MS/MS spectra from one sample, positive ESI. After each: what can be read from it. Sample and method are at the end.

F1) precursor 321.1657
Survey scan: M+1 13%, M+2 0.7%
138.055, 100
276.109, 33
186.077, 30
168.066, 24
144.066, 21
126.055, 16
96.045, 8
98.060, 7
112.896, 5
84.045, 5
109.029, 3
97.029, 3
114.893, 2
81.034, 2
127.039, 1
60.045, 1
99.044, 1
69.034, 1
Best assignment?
The ion is C13H25N2O7+. Likely class: Organooxygen compounds. Confidence 1.00. RT = 173 s CE 35.
Annotated peaks: 276.109 C11H18NO7+ (C2H7N lost) | 186.077 C8H12NO4+ (C5H13NO3 lost) | 168.066 C8H10NO3+ (C5H15NO4 lost) | 144.066 C6H10NO3+ (C7H15NO4 lost) | 138.055 C7H8NO2+ (C6H17NO5 lost) | 126.055 C6H8NO2+ (C7H17NO5 lost) | 98.060 C5H8NO+ | 96.045 C5H6NO+ | 84.045 C4H6NO+

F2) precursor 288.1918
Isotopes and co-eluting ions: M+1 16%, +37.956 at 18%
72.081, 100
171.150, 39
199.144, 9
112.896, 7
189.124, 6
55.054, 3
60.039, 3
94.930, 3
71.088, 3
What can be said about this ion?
Likely formula C13H25N3O4 ([M+H]+, ion C13H26N3O4+). Confidence 0.98. RT = 174 s CE 35.
Annotated peaks: 199.144 C10H19N2O2+ (C3H7NO2 lost) | 189.124 C8H17N2O3+ (C5H9NO lost) | 171.150 C9H19N2O+ (C4H7NO3 lost) | 72.081 C4H10N+
Ranked candidates for C13H25N3O4 [M+H]+: Val-Val-Ala, CC(NC(=O)C(NC(=O)C(N)C(C)C)C(C)C)C(=O)O, p=27% | Val-Ala-Val, CC(NC(=O)C(N)C(C)C)C(=O)NC(C(=O)O)C(C)C, p=7% | something else, p=66%

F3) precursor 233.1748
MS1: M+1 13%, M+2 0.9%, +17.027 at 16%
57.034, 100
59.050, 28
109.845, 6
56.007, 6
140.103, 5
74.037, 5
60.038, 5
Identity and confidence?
The ion is C12H25O4+. Confidence 0.91. RT = 176 s CE 35.
Annotated peaks: 59.050 C3H7O+ (C9H18O3 lost) | 57.034 C3H5O+ (C9H20O3 lost)

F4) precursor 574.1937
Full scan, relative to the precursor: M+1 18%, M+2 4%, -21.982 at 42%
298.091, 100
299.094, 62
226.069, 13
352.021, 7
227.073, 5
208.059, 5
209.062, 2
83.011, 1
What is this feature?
No annotation. RT = 176 s CE 35.

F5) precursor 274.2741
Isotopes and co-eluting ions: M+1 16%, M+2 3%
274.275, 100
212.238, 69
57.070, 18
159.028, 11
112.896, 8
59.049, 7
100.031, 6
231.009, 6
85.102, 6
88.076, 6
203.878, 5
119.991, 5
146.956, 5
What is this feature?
The ion is C16H36NO2+. Confidence 0.95. RT = 176 s CE 35.
Annotated peaks: 274.275 C16H36NO2+ precursor | 212.238 C14H30N+ (C2H6O2 lost) | 85.102 C6H13+ (C10H23NO2 lost) | 59.049 C3H7O+ | 57.070 C4H9+

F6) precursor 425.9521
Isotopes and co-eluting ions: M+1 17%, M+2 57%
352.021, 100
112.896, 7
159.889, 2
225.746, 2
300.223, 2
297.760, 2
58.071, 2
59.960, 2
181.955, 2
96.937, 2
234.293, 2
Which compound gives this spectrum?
No confident match or formula. RT = 176 s CE 35.

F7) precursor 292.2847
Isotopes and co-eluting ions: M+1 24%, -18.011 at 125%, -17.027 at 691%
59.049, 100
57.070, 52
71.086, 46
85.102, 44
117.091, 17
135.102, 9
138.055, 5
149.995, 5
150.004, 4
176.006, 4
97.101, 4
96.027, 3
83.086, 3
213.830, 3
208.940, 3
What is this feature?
Likely formula C16H34O3 ([M+NH4]+, ion C16H38NO3+). Confidence 0.95. RT = 177 s CE 35.
Annotated peaks: 135.102 C6H15O3+ (C10H23N lost) | 117.091 C6H13O2+ (C10H25NO lost) | 85.102 C6H13+ | 71.086 C5H11+ | 59.049 C3H7O+ | 57.070 C4H9+

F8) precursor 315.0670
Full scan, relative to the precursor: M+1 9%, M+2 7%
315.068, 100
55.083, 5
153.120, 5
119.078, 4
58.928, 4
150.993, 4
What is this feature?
No confident match or formula. RT = 178 s CE 35.

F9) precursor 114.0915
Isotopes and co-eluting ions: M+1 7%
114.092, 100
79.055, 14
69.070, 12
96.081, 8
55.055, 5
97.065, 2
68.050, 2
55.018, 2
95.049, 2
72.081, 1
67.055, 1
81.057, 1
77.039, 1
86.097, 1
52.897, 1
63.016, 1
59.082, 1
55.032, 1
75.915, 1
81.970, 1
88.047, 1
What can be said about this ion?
The ion is C6H12NO+. Confidence 1.00. RT = 178 s CE 35.
Annotated peaks: 114.092 C6H12NO+ precursor | 97.065 C6H9O+ (NH3 lost) | 96.081 C6H10N+ (H2O lost) | 86.097 C5H12N+ (CO lost) | 79.055 C6H7+ (H2O + NH3 lost) | 72.081 C4H10N+ (C2H2O lost) | 69.070 C5H9+ (CH3NO lost) | 68.050 C4H6N+ (C2H6O lost) | 67.055 C5H7+ (CH5NO lost) | 55.055 C4H7+ (C2H5NO lost) | 55.018 C3H3O+ (C3H9N lost)

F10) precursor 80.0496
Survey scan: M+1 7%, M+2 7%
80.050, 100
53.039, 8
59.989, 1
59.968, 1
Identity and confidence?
The ion is C5H6N+. May be an in-source fragment. Confidence 1.00. RT = 178 s CE 35.
Annotated peaks: 80.050 C5H6N+ precursor | 53.039 C4H5+ (HCN lost)

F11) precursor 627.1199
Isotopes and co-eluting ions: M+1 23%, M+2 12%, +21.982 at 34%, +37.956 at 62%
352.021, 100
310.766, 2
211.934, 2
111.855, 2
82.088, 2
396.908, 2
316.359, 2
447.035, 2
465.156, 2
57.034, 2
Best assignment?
Unassigned. RT = 178 s CE 35.

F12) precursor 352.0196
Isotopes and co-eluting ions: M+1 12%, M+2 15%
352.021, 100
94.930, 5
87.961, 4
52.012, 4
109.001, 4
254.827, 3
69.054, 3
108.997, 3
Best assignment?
Not annotated. RT = 179 s CE 35.

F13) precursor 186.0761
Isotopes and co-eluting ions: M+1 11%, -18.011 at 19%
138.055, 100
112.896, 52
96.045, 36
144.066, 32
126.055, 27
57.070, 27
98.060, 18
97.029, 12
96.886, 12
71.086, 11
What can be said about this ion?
The ion is C8H12NO4+. Confidence 1.00. RT = 180 s CE 35.
Annotated peaks: 144.066 C6H10NO3+ (C2H2O lost) | 138.055 C7H8NO2+ (CH4O2 lost) | 126.055 C6H8NO2+ (C2H4O2 lost) | 98.060 C5H8NO+ (C3H4O3 lost) | 97.029 C5H5O2+ (C3H7NO2 lost) | 96.045 C5H6NO+ (C3H6O3 lost) | 71.086 C5H11+ (C3HNO4 lost) | 57.070 C4H9+ (C4H3NO4 lost)
Ranked candidates: N-acetylglucosamine, CC(=O)NC1C(O)OC(CO)C(O)C1O as [M+H-2H2O]+, p=30% | N-Acetyl-D-Mannosamine, CC(=O)NC(C=O)C(O)C(O)C(O)CO as [M+H-2H2O]+, p=13% | CC(=O)NC1C2OCC(O2)C(O)C1O as [M+H-H2O]+, p=9% | 2-Acetamidoglucal, CC(=O)NC1=COC(CO)C(O)C1O as [M+H-H2O]+, p=8% | CC(=O)NC1=CC(O)C(CO)OC1O as [M+H-H2O]+, p=6% | something else, p=34%

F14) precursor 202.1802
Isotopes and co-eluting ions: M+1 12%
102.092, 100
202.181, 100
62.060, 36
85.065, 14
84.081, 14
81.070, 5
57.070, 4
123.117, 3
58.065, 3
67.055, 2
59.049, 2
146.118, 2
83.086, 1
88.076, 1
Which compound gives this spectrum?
[M+H]+, C11H23NO2, CC1(C)CC(O)CC(C)(C)N1CCO, 4-Hydroxy-1-(2-hydroxyethyl)-2,2,6,6-tetramethylpiperidine [level 2] A positional isomer or stereoisomer could give the same spectrum. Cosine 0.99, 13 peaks. RT = 180 s CE 35.
Annotated peaks: 202.181 C11H24NO2+ precursor | 146.118 C7H16NO2+ (C4H8 lost) | 123.117 C9H15+ (C2H9NO2 lost) | 102.092 C5H12NO+ (C6H12O lost) | 88.076 C4H10NO+ (C7H14O lost) | 85.065 C5H9O+ (C6H15NO lost) | 84.081 C5H10N+ tetrahydropyridinium (piperidine type) | 83.086 C6H11+ (C5H13NO2 lost) | 81.070 C6H9+ (C5H15NO2 lost) | 67.055 C5H7+ (C6H17NO2 lost) | 62.060 C2H8NO+ (C9H16O lost) | 59.049 C3H7O+ (C8H17NO lost) | 58.065 C3H8N+ (C8H16O2 lost) | 57.070 C4H9+ (C7H15NO2 lost)

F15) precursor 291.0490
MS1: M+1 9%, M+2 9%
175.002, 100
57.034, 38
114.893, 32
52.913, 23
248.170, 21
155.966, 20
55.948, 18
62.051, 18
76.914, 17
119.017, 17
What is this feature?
Unassigned. RT = 180 s CE 35.

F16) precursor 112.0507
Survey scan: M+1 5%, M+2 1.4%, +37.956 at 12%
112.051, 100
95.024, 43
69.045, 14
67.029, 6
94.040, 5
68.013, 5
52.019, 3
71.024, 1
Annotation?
Putatively Cytosine (C4H5N3O, [M+H]+): N=c1ccnc(O)[nH]1. (Diazines). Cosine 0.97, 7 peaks. RT = 180 s CE 35.
Annotated peaks: 112.051 C4H6N3O+ precursor | 95.024 C4H3N2O+ (NH3 lost) | 94.040 C4H4N3+ (H2O lost) | 71.024 C2H3N2O+ (C2H3N lost) | 69.045 C3H5N2+ (HNCO lost) | 68.013 C3H2NO+ (CH4N2 lost) | 67.029 C3H3N2+ (CH3NO lost) | 52.019 C3H2N+ (CH4N2O lost)

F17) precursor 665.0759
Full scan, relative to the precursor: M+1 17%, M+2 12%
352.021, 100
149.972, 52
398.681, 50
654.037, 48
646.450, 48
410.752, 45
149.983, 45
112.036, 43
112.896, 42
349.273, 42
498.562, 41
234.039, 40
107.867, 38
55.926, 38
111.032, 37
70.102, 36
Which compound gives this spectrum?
Unknown. RT = 181 s CE 35.

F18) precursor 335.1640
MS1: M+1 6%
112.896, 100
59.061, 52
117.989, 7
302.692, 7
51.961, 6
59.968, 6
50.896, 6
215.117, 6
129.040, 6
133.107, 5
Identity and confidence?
Unknown. RT = 182 s CE 35.

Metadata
Sample origin: Vibrio cholerae
MS platform: Thermo Fusion Orbitrap
Material: bacterial cells
Strain: N16961 background
Method: hilic pos
Data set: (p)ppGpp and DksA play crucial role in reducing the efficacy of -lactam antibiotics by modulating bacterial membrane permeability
